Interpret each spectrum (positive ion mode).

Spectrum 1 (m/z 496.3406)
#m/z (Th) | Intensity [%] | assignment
57.070 | 9 | C4H9+
60.081 | 17 | C3H10N+
70.065 | 9 | C4H8N+
81.070 | 8 | C6H9+
86.096 | 55 | C5H12N+
95.085 | 7 | C7H11+
98.984 | 48 | H4O4P+
104.107 | 100 | C5H14NO+
125.000 | 29 | C2H6O4P+
155.010 | 37 | C3H8O5P+
173.021 | 9 | C3H10O6P+
184.073 | 98 | C5H15NO4P+
478.328 | 8 | C24H49NO6P+ loss of H2O
496.339 | 40 | C24H51NO7P+ precursor
Interpretation: Lipid: LPC 16:0 (C24H50NO7P, [M+H]+). tR 492 s.

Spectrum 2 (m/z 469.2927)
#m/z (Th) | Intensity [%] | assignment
55.054 | 5 | C4H7+
57.034 | 14 | C3H5O+
57.070 | 9 | C4H9+
69.070 | 8 | C5H9+
71.086 | 5 | C5H11+
81.070 | 4 | C6H9+
83.086 | 9 | C6H11+
85.101 | 3 | 
97.101 | 7 | C7H13+
98.984 | 100 | H4O4P+
155.010 | 94 | C3H8O5P+
173.021 | 16 | C3H10O6P+
229.047 | 19 | C6H14O7P+
469.292 | 9 | C22H46O8P+ precursor
Interpretation: [M+H]+ of LPG O-16:1, C22H45O8P. Estimated probability 0.93. tR 493 s.

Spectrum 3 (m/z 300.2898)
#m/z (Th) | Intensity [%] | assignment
57.070 | 14 | C4H9+
62.060 | 100 | C2H8NO+
67.054 | 3 | C5H7+
71.086 | 8 | C5H11+
81.070 | 3 | C6H9+
83.085 | 2 | C6H11+
85.101 | 6 | C6H13+
95.085 | 3 | C7H11+
109.101 | 2 | C8H13+
282.279 | 3 | C18H36NO+ loss of H2O
283.263 | 9 | C18H35O2+ loss of NH3
300.289 | 25 | C18H38NO2+ precursor
Interpretation: Palmitoylethanolamide, C18H37NO2, [M+H]+, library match (level 2). SMILES CCCCCCCCCCCCCCCC(=O)NCCO Branching and double-bond position are not determined by this spectrum. Compound class: Carboximidic acids and derivatives. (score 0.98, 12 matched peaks). tR 493 s.

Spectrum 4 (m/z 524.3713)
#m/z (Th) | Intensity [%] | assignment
57.070 | 5 | C4H9+
60.081 | 16 | C3H10N+
70.065 | 3 | 
71.073 | 4 | 
71.085 | 4 | 
86.096 | 48 | C5H12N+
95.085 | 3 | 
98.984 | 5 | H4O4P+
104.107 | 99 | C5H14NO+
125.000 | 28 | C2H6O4P+
184.073 | 100 | C5H15NO4P+
185.077 | 3 | 
506.360 | 9 | C26H53NO6P+ loss of H2O
524.370 | 46 | C26H55NO7P+ precursor
Interpretation: Lipid: LPC 18:0 (C26H54NO7P, [M+H]+). tR 493 s.

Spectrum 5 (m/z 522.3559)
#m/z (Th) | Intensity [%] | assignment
58.065 | 11 | C3H8N+
60.081 | 14 | C3H10N+
69.070 | 5 | C5H9+
70.065 | 15 | C4H8N+
71.073 | 6 | 
81.070 | 4 | C6H9+
83.085 | 4 | C6H11+
86.096 | 49 | C5H12N+
98.984 | 6 | H4O4P+
104.107 | 90 | C5H14NO+
125.000 | 21 | C2H6O4P+
184.073 | 100 | C5H15NO4P+
504.344 | 7 | C26H51NO6P+ loss of H2O
522.354 | 39 | C26H53NO7P+ precursor
Interpretation: Level 3: LPC 18:1 | C26H52NO7P | [M+H]+. tR 493 s.

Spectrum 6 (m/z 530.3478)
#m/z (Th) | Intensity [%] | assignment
57.070 | 10 | C4H9+
69.070 | 4 | C5H9+
79.054 | 5 | C6H7+
81.070 | 6 | C6H9+
85.065 | 11 | C5H9O+
91.054 | 16 | C7H7+
111.080 | 7 | C7H11O+
127.075 | 7 | C7H11O2+
133.101 | 100 | C10H13+
149.096 | 23 | C10H13O+
153.091 | 6 | C9H13O2+
171.102 | 17 | C9H15O3+
189.112 | 22 | C9H17O4+
485.290 | 6 | C29H41O6+ loss of C2H7N
Interpretation: Likely formula C31H44O6 ([M+NH4]+, ion C31H48NO6+). Class: Benzene and substituted derivatives. Estimated probability 0.90. tR 493 s.

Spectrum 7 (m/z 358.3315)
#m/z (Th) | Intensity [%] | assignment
55.054 | 31 | C4H7+
57.034 | 76 | C3H5O+
57.070 | 16 | C4H9+
67.054 | 48 | C5H7+
69.070 | 43 | C5H9+
75.044 | 83 | C3H7O2+
81.070 | 67 | C6H9+
83.085 | 42 | C6H11+
95.086 | 100 | C7H11+
97.101 | 41 | C7H13+
109.101 | 43 | C8H13+
111.117 | 20 | C8H15+
123.117 | 23 | C9H15+
267.268 | 16 | C18H35O+ loss of C3H9NO2
Interpretation: Likely formula C21H40O3 ([M+NH4]+, ion C21H44NO3+). Estimated probability 0.92. tR 494 s.

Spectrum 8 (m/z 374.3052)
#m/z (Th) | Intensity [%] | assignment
55.054 | 13 | C4H7+
62.060 | 52 | C2H8NO+
67.054 | 18 | C5H7+
69.070 | 11 | C5H9+
79.054 | 15 | C6H7+
81.070 | 20 | C6H9+
83.086 | 9 | C6H11+
91.054 | 19 | C7H7+
93.070 | 22 | C7H9+
95.085 | 12 | C7H11+
105.070 | 14 | C8H9+
121.065 | 100 | C8H9O+
138.091 | 22 | C8H12NO+
374.305 | 41 | C24H40NO2+ precursor
Interpretation: NAE 22:5, C24H39NO2, [M+H]+; N-acylethanolamine by its class-specific fragments. tR 494 s.

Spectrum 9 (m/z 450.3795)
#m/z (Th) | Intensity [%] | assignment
55.054 | 25 | C4H7+
57.034 | 65 | C3H5O+
67.054 | 54 | C5H7+
69.070 | 33 | C5H9+
75.044 | 74 | C3H7O2+
81.070 | 66 | C6H9+
83.085 | 43 | C6H11+
95.085 | 90 | C7H11+
97.101 | 53 | C7H13+
109.101 | 41 | C8H13+
110.081 | 25 | 
111.117 | 25 | C8H15+
121.065 | 100 | C8H9O+
249.257 | 40 | 
Interpretation: Likely formula C24H48O6 ([M+NH4]+, ion C24H52NO6+). Estimated probability 0.93. tR 495 s.

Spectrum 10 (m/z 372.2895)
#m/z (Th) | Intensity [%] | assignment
55.054 | 11 | C4H7+
62.060 | 100 | C2H8NO+
67.054 | 28 | C5H7+
79.054 | 21 | C6H7+
81.070 | 21 | C6H9+
91.054 | 34 | C7H7+
93.070 | 24 | C7H9+
95.086 | 12 | C7H11+
105.070 | 24 | C8H9+
117.070 | 11 | C9H9+
119.086 | 18 | C9H11+
131.086 | 17 | C10H11+
145.101 | 11 | C11H13+
372.289 | 18 | C24H38NO2+ precursor
Interpretation: N-acylethanolamine; NAE 22:6; C24H37NO2; [M+H]+. tR 496 s.

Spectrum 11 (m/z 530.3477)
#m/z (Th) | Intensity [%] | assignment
57.070 | 10 | C4H9+
69.034 | 5 | C4H5O+
79.054 | 5 | C6H7+
85.065 | 13 | C5H9O+
91.054 | 17 | C7H7+
111.080 | 8 | C7H11O+
127.075 | 6 | C7H11O2+
133.101 | 100 | C10H13+
149.096 | 26 | C10H13O+
153.091 | 7 | C9H13O2+
171.102 | 17 | C9H15O3+
189.112 | 22 | C9H17O4+
337.202 | 5 | C19H29O5+
485.290 | 6 | C29H41O6+ loss of C2H7N
Interpretation: Likely formula C31H44O6 ([M+NH4]+, ion C31H48NO6+). Class: Benzene and substituted derivatives. Estimated probability 0.90. tR 497 s.

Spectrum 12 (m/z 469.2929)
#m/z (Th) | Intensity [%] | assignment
55.055 | 6 | C4H7+
57.034 | 12 | C3H5O+
57.070 | 9 | C4H9+
69.070 | 9 | C5H9+
71.086 | 3 | 
81.070 | 4 | 
83.086 | 7 | C6H11+
97.101 | 7 | C7H13+
98.984 | 99 | H4O4P+
111.117 | 4 | C8H15+
155.010 | 100 | C3H8O5P+
173.021 | 16 | C3H10O6P+
229.047 | 19 | C6H14O7P+
469.292 | 8 | C22H46O8P+ precursor
Interpretation: [M+H]+ of LPG O-16:1, C22H45O8P. Estimated probability 0.93. tR 497 s.

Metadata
Species: Mus musculus
Acquired on: Q Exactive
Sample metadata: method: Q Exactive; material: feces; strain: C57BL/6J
Study: Hyperglycemic Gut Antibiotic Resilience
MassIVE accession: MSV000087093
